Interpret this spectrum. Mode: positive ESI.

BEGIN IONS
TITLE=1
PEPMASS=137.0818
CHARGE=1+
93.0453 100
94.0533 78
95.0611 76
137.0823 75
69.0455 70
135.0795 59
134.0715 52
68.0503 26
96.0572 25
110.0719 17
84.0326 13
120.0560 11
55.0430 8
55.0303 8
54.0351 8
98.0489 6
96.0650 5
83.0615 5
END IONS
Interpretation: Ion formula C6H9N4+; adduct and structure open. May be an in-source fragment. (p = 0.92). Retention 12.4 min.
Peak assignments: m/z 54.0351 C3H4N+ (C3H5N3 lost); m/z 55.0303 C2H3N2+ (C4H6N2 lost); m/z 68.0503 C4H6N+ (C2H3N3 lost); m/z 69.0455 C3H5N2+ (C3H4N2 lost); m/z 83.0615 C4H7N2+ (C2H2N2 lost); m/z 93.0453 C5H5N2+ (CH4N2 lost); m/z 95.0611 C5H7N2+ (CH2N2 lost); m/z 110.0719 C5H8N3+ (HCN lost); m/z 120.0560 C6H6N3+ (NH3 lost); m/z 137.0823 C6H9N4+ (precursor)

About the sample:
Organism listed for the study: Law enforcement seizures, Powder
Preparation in this study: Powders dissolved in methanol (1 mg/mL), diluted 1000-fold (about 1 mg/L). LC-HRMS in positive mode on Q Exactive (data-dependent acquisition) and Xevo G2-S QTOF (data-independent acquisition).
Sample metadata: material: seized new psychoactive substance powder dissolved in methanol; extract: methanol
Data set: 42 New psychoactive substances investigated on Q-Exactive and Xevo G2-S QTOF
